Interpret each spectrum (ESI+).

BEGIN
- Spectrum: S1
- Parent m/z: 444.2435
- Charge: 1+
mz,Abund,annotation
147.074,3.57,
173.127,4.49,
184.111,2.29,
185.167,2.25,
213.084,3.19,
213.158,2.04,
215.139,17.03,C10H19N2O3+
227.103,3.59,
230.112,67.63,C9H16N3O4+
231.114,8.13,
244.128,100.00,C10H18N3O4+
245.130,10.22,
426.235,3.79,
442.266,9.30,
444.242,20.00,C19H34N5O7+ precursor
END
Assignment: Likely formula C19H33N5O7 ([M+H]+, ion C19H34N5O7+). Confidence 0.95. tR 0.9 min.
Candidates for C19H33N5O7 [M+H]+, with the chance of each: CCC(C)C(NC(=O)C(N)CO)C(=O)N1CCCC1C(=O)NC(CCC(N)=O)C(=O)O (in silico) 9%; CC(C)CC(NC(=O)C(N)CO)C(=O)N1CCCC1C(=O)NC(CCC(N)=O)C(=O)O (in silico) 6%; not listed 85%

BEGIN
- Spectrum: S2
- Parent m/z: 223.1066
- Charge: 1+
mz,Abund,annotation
88.036,6.48,
107.045,3.24,
120.080,35.77,C8H10N+
129.102,5.02,
130.049,5.42,
136.927,4.69,
144.118,4.63,
166.085,100.00,C9H12NO2+ loss of C2H3NO
167.087,9.65,
173.127,12.29,
175.119,6.87,
177.104,45.21,C10H13N2O+ loss of CH2O2
178.103,9.98,
198.121,3.31,
201.118,6.35,
205.073,3.50,
215.086,3.44,
223.107,66.89,C11H15N2O3+ precursor
END
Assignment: Formula C11H14N2O3, ion [M+H]+. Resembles Glycyl-L-phenylalanine (O=C(CN)NC(Cc1ccccc1)C(=O)O) but not peak for peak; possibly an isomer. Compound class: Carboxylic acids and derivatives. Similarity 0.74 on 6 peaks. tR 1.0 min.

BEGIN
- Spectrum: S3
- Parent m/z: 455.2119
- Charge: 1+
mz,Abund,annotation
169.132,2.73,
183.146,2.06,
195.075,3.03,
215.137,100.00,C10H19N2O3+
216.142,11.27,
229.156,3.00,
230.112,4.10,C9H16N3O4+
241.083,2.37,
244.129,2.08,
338.129,2.59,
409.204,2.41,
455.213,19.54,C20H31N4O8+ precursor
END
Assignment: Composition C20H31N4O8+; not identified further. Class: Polypeptides. Confidence 0.99. tR 2.2 min.

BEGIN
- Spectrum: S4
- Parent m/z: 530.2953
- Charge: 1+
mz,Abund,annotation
127.087,6.28,C6H11N2O+
155.081,17.60,C7H11N2O2+
171.115,4.57,C13H15+
183.149,4.37,C10H19N2O+
185.131,6.10,C14H17+
185.162,4.32,
213.164,4.17,C16H21+
229.154,100.00,C11H21N2O3+
230.156,17.65,
244.131,3.81,
284.194,4.99,
302.150,10.66,C16H20N3O3+
376.222,5.22,
397.279,5.18,
527.825,6.18,
528.315,6.05,
528.370,4.64,
530.297,55.08,C27H40N5O6+ precursor
END
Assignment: Likely formula C27H39N5O6 ([M+H]+, ion C27H40N5O6+). Class: Polypeptides. Confidence 0.94. tR 3.3 min.
Candidates for C27H39N5O6 [M+H]+, with the chance of each: CCC(C)C(NC(=O)C1CCCN1C(=O)C(Cc1ccccc1)NC(=O)C1CCCN1C(=O)CN)C(=O)O 45%; CC(C)CC(NC(=O)C1CCCN1C(=O)C(Cc1ccccc1)NC(=O)C1CCCN1C(=O)CN)C(=O)O 14%; not listed 41%

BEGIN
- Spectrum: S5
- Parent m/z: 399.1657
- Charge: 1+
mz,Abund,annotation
86.084,2.41,
116.067,2.52,
118.087,3.72,
167.059,9.77,C11H7N2+
185.071,11.41,C11H9N2O+
195.056,6.46,C12H7N2O+
213.065,4.85,C12H9N2O2+
229.155,4.16,
244.129,2.01,
248.115,5.44,
260.110,2.22,
266.128,100.00,C16H16N3O+
267.130,18.90,
268.142,2.15,
294.124,52.73,C17H16N3O2+
295.129,6.35,
397.246,2.19,
399.167,55.42,C20H23N4O5+ precursor
END
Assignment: Likely formula C20H22N4O5 ([M+H]+, ion C20H23N4O5+). Confidence 0.94. tR 4.3 min.
Candidates for C20H22N4O5 [M+H]+, with the chance of each: CC(C)C(NC(=O)c1cc2c(cn1)[nH]c1ccccc12)C(=O)NC(CO)C(=O)O (in silico) 21%; not listed 79%

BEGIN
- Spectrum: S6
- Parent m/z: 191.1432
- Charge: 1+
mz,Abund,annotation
107.049,24.07,C7H7O+ loss of C6H12
135.080,25.51,C9H11O+ loss of C4H8
136.063,5.35,
149.095,14.71,C10H13O+ loss of C3H6
150.097,8.23,
187.005,4.94,
191.142,100.00,C13H19O+ precursor
END
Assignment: Composition C13H19O+; not identified further. Confidence 1.00. tR 5.0 min.

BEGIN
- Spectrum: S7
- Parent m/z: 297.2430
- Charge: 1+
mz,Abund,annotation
95.089,23.91,
138.152,6.52,
147.114,18.84,
164.930,18.84,
209.209,21.02,
261.217,9.42,
279.200,19.20,
279.230,100.00,C18H31O2+ loss of H2O
281.210,50.34,C17H29O3+ loss of CH4
291.002,6.52,
297.244,27.54,C18H33O3+ precursor
END
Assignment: Likely formula C18H32O3 ([M+H]+, ion C18H33O3+). Confidence 0.96. tR 5.3 min.

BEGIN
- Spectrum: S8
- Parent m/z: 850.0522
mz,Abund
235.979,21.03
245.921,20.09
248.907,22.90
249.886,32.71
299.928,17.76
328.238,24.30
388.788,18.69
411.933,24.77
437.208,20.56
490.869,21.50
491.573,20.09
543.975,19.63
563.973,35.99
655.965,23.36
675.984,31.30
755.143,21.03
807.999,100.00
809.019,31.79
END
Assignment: No confident match or formula. tR 7.6 min.

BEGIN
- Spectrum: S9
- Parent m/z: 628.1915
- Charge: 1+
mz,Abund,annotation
223.062,45.09,
224.061,7.84,
225.043,21.44,
281.050,9.61,C9H13O10+
285.010,23.02,C7H9O12+
297.084,21.03,
298.083,8.64,
299.062,27.47,C9H15O11+
355.070,54.93,C8H19O15+
356.070,13.65,C7H18NO15+
357.070,9.89,
359.020,11.32,C13H11O12+
371.101,100.00,
372.101,34.06,
373.101,30.18,
374.068,7.39,
429.090,12.45,
445.118,35.13,C15H25O15+
END
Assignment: Ion formula probably C27H34NO16+. Confidence 0.61. tR 8.2 min.

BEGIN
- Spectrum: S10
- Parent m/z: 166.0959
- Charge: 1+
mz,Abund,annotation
103.095,1.11,
107.062,3.81,C6H7N2+ loss of C2H5NO
120.082,2.41,
124.087,25.61,C6H10N3+ loss of C2H2O
125.055,0.63,
125.089,6.46,
126.076,2.75,
166.098,100.00,C8H12N3O+ precursor
END
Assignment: Likely formula C8H11N3O ([M+H]+, ion C8H12N3O+). Class: Organonitrogen compounds. Confidence 0.95. tR 9.9 min.
Candidates for C8H11N3O [M+H]+, with the chance of each: N-(4,6-dimethylpyrimidin-2-yl)acetamide, CC(=O)Nc1nc(C)cc(C)n1 5%; N-(2,5-dimethylpyrimidin-4-yl)acetamide, CC(=O)Nc1nc(C)ncc1C (in silico) 5%; not listed 90%

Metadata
Sample origin: Staphylococcus epidermidis
Mass spectrometer: maXis
Medium: Tryptic Soy Broth
Setting: healthy human skin isolate
Material: bacterial culture supernatant extract
Extract: methanol
Title: Staphylococcus healthy skin isolates
